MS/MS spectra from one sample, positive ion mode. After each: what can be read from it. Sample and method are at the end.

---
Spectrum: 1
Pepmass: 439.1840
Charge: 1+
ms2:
  - [439.184, 100, "precursor"]
  - [206.118, 44, "C12H16NO2+"]
  - [205.134, 10, "C12H17N2O+"]
  - [276.210, 10]
  - [277.191, 7, "C16H25N2O2+ (loss of C6H3NaO4)"]
  - [120.081, 7, "C8H10N+"]
  - [294.216, 6]
  - [220.131, 5, "C11H19NNaO2+"]
  - [425.249, 5]
  - [180.106, 4]
  - [207.119, 4]
  - [136.075, 4, "C8H10NO+"]
  - [201.124, 4]
  - [223.143, 4, "C12H19N2O2+"]
  - [86.097, 3, "C5H12N+"]
  - [107.050, 3, "C7H7O+"]
  - [129.102, 3, "C6H13N2O+"]
  - [110.069, 3]
  - [404.197, 3]
  - [124.076, 3, "C7H10NO+"]
  - [164.119, 3]
  - [98.061, 3]
ID: C22H28N2NaO6+; most likely C22H28N2O6 as [M+Na]+. No structure assigned. This ion alone may not settle the call. (p = 0.90). Retention time: 3.0 min.

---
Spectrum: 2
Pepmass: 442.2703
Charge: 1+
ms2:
  - [206.117, 100, "C12H16NO2+"]
  - [442.270, 24, "precursor"]
  - [205.133, 18, "C12H17N2O+"]
  - [207.120, 15]
  - [277.192, 13]
  - [107.049, 12, "C7H7O+"]
  - [276.207, 9, "C16H26N3O+ (loss of C9H10O3)"]
  - [294.217, 8, "C16H28N3O2+ (loss of C9H8O2)"]
  - [220.133, 7, "C13H18NO2+"]
  - [425.246, 6]
  - [149.059, 5, "C9H9O2+"]
  - [72.081, 4, "C4H10N+"]
  - [223.144, 4]
  - [278.195, 3]
ID: C25H36N3O4+; most likely C25H35N3O4 as [M+H]+. No structure assigned. Class: Phenols. (p = 0.88). Retention time: 3.1 min.
Structure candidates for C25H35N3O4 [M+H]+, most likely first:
NCCCCN(CCCNC(=O)CCc1ccc(O)cc1)C(=O)CCc1ccc(O)cc1 (in silico): 0.11
O=C(CCc1ccc(O)cc1)NCCCCNCCCNC(=O)CCc1ccc(O)cc1 (in silico): 0.05
none of these: 0.84

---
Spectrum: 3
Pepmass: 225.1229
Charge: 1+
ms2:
  - [161.107, 100, "C10H13N2+ (loss of CH2O2 + H2O)"]
  - [207.111, 30]
  - [162.112, 11]
  - [175.036, 8]
  - [107.059, 6]
  - [120.955, 5]
ID: C11H17N2O3+; most likely C11H16N2O3 as [M+H]+. No structure assigned. (p = 0.97). Retention time: 0.9 min.

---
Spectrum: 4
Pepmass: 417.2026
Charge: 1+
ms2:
  - [236.128, 100, "C13H18NO3+ (loss of C9H11NO3)"]
  - [253.154, 63, "C13H21N2O3+ (loss of C9H8O3)"]
  - [123.044, 46, "C7H7O2+"]
  - [165.055, 27, "C9H9O3+"]
  - [237.131, 16]
  - [72.081, 11, "C4H10N+"]
  - [254.157, 10]
  - [417.198, 4, "precursor"]
  - [257.103, 4]
  - [124.047, 3]
  - [166.057, 3]
  - [235.140, 3]
  - [221.085, 3]
  - [137.061, 2]
ID: C22H29N2O6+; most likely C22H28N2O6 as [M+H]+. No structure assigned. (p = 0.97). Retention time: 3.0 min.
Structure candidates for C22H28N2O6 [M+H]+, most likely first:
O=C(CCc1ccc(O)c(O)c1)NCCCCNC(=O)CCc1ccc(O)c(O)c1 (in silico): 0.21
O=C(CCc1ccc(O)cc1O)NCCCCNC(=O)CCc1ccc(O)cc1O: 0.04
none of these: 0.75

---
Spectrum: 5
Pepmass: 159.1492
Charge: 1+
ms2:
  - [86.097, 100, "C5H12N+ (piece *CCCCCN)"]
  - [142.126, 20]
  - [72.080, 13, "C4H10N+ (piece *CCCCN)"]
  - [69.070, 9, "C5H9+ (loss of C3H10N2O)"]
  - [98.062, 6]
  - [144.042, 5]
ID: C3:0 Cadaverine, CCC(=O)NCCCCCN; C8H18N2O, [M+H]+. No standard was run. Class: Carboxylic acids and derivatives. (p = 0.94). Retention time: 0.4 min.
Structure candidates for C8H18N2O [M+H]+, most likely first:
C3:0 Cadaverine, CCC(=O)NCCCCCN: 0.94
none of these: 0.06

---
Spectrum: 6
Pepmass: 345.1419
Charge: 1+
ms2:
  - [345.142, 100, "precursor"]
  - [204.063, 76, "C9H11NNaO3+ (loss of C7H11NO2)"]
  - [207.048, 13]
  - [146.057, 10, "C7H9NNaO+ (loss of C9H13NO4)"]
  - [155.015, 10]
  - [165.073, 8]
  - [211.076, 8]
  - [327.132, 8, "C16H20N2NaO4+ (loss of H2O)"]
  - [242.138, 8, "C12H20NO4+ (loss of C4H2NNaO)"]
  - [133.099, 7]
  - [193.069, 7]
  - [86.096, 7, "C5H12N+"]
  - [196.131, 6]
  - [212.083, 6]
  - [131.084, 5]
  - [205.065, 5]
  - [124.076, 5, "C7H10NO+"]
  - [300.130, 5]
  - [180.101, 5, "C10H14NO2+ (loss of C6H8NNaO3)"]
  - [206.045, 5, "C10H8NO4+ (loss of C6H14NNaO)"]
  - [175.058, 4, "C5H12NaO5+ (loss of C11H10N2)"]
  - [148.037, 4, "C6H7NNaO2+ (loss of C10H15NO3)"]
ID: Composition C16H22N2NaO5+; not identified further. This ion alone may not settle the call. (p = 0.95). Retention time: 3.1 min.

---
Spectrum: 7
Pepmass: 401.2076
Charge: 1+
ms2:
  - [220.133, 100, "C13H18NO2+ (loss of C9H11NO3)"]
  - [236.127, 82, "C13H18NO3+ (loss of C9H11NO2)"]
  - [237.158, 54]
  - [107.049, 34, "C7H7O+"]
  - [253.154, 33, "C13H21N2O3+ (loss of C9H8O2)"]
  - [123.043, 25, "C7H7O2+"]
  - [165.055, 23, "C9H9O3+"]
  - [221.138, 15]
  - [180.099, 14]
  - [238.162, 10]
  - [149.059, 9, "C9H9O2+"]
  - [235.143, 8, "C13H19N2O2+ (loss of C9H10O3)"]
  - [254.156, 7]
  - [276.110, 6]
  - [166.087, 6, "C9H12NO2+"]
  - [124.077, 6]
  - [292.134, 5]
  - [253.122, 5, "C17H17O2+ (loss of C5H12N2O3)"]
  - [166.057, 5]
ID: C22H29N2O5+; most likely C22H28N2O5 as [M+H]+. No structure assigned. Class: Phenols. (p = 0.98). Retention time: 3.3 min.
Structure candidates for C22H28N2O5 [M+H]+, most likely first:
O=C(CCc1ccc(O)cc1)NCCCCNC(=O)CCc1ccc(O)c(O)c1 (in silico): 0.22
none of these: 0.78

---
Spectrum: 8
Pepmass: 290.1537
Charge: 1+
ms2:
  - [290.154, 100, "precursor"]
  - [246.127, 92, "C18H16N+ (loss of C2H4O)"]
  - [247.131, 16]
  - [168.080, 4]
  - [91.054, 3]
  - [272.143, 2]
ID: Ion formula probably C20H20NO+. (p = 0.88). Retention time: 3.9 min.

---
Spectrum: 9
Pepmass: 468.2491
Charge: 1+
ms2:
  - [344.173, 100, "C19H24N2O4+•"]
  - [345.176, 22]
  - [285.160, 19, "C17H21N2O2+ (loss of C9H13NO3)"]
  - [343.166, 18, "C19H23N2O4+ (loss of C7H11NO)"]
  - [468.249, 7, "precursor"]
  - [286.162, 4]
  - [271.145, 3]
  - [346.178, 2]
  - [283.143, 2]
ID: Composition C26H34N3O5+; not identified further. May be an in-source fragment. (p = 0.96). Retention time: 3.9 min.

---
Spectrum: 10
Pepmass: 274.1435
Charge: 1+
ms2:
  - [189.054, 100, "C11H9O3+ (loss of C5H11N)"]
  - [161.060, 24, "C10H9O2+ (loss of C6H11NO)"]
  - [123.044, 21, "C7H7O2+ (loss of C9H13NO)"]
  - [143.049, 17, "C10H7O+ (loss of C6H13NO2)"]
  - [147.043, 17, "C9H7O2+ (loss of C7H13NO)"]
  - [274.143, 17, "precursor"]
  - [190.056, 16]
  - [171.043, 16, "C11H7O2+ (loss of C5H13NO)"]
  - [133.064, 16, "C9H9O+ (loss of C7H11NO2)"]
  - [115.054, 15, "C9H7+ (loss of C7H13NO3)"]
  - [152.106, 12]
  - [151.100, 9]
  - [112.075, 5, "C6H10NO+ (loss of C10H10O2)"]
  - [105.072, 4]
  - [119.049, 4]
  - [246.147, 3]
  - [125.083, 3]
  - [144.050, 3]
  - [134.096, 2]
ID: Composition C16H20NO3+; not identified further. (p = 1.00). Retention time: 4.3 min.

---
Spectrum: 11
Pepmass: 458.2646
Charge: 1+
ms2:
  - [222.113, 100, "C12H16NO3+"]
  - [206.117, 95, "C12H16NO2+"]
  - [458.264, 65, "precursor"]
  - [205.134, 22, "C12H17N2O+"]
  - [221.128, 21, "C12H17N2O2+"]
  - [207.121, 21]
  - [107.050, 18, "C7H7O+"]
  - [277.189, 18]
  - [293.185, 17, "C16H25N2O3+ (loss of C9H11NO2)"]
  - [441.235, 16]
  - [223.117, 16]
  - [165.054, 15, "C9H9O3+"]
  - [351.085, 14]
  - [292.202, 12, "C16H26N3O2+ (loss of C9H10O3)"]
  - [220.134, 11]
  - [276.209, 11]
  - [442.239, 10]
  - [123.043, 9, "C7H7O2+"]
  - [236.127, 7, "C13H18NO3+"]
  - [352.090, 6]
  - [310.213, 6, "C16H28N3O3+ (loss of C9H8O2)"]
  - [323.094, 6]
ID: C25H36N3O5+; most likely C25H35N3O5 as [M+H]+. No structure assigned. Class: Phenols. (p = 0.95). Retention time: 2.9 min.

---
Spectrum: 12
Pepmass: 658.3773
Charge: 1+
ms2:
  - [216.097, 100, "C8H14N3O4+"]
  - [329.181, 46, "C14H25N4O5+"]
  - [217.118, 29, "C9H17N2O4+"]
  - [442.266, 11, "C20H36N5O6+"]
  - [330.188, 8, "C12H24N7O4+"]
  - [105.067, 7]
  - [301.190, 6, "C18H25N2O2+"]
  - [229.092, 6]
  - [120.080, 6, "C8H10N+"]
  - [521.267, 5]
  - [443.274, 5, "C22H39N2O7+"]
  - [181.064, 4, "C13H9O+"]
  - [136.076, 4, "C8H10NO+"]
  - [181.020, 4]
  - [199.072, 3]
  - [188.105, 3]
  - [213.127, 3]
  - [129.105, 3]
  - [156.079, 3]
  - [199.177, 3]
  - [230.096, 3]
  - [116.069, 3]
ID: C29H52N7O10+; most likely C29H51N7O10 as [M+H]+. No structure assigned. Class: Polypeptides. (p = 0.95). Retention time: 3.0 min.

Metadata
Species: Homo sapiens
MS platform: maXis
Preparation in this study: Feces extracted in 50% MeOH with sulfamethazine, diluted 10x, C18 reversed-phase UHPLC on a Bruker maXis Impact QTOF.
Sample metadata: method: C18 RP-UHPLC, Bruker maXis Impact; extract: 50% methanol; material: feces; clinical group: HIV infection with opioid and methamphetamine addiction
Study: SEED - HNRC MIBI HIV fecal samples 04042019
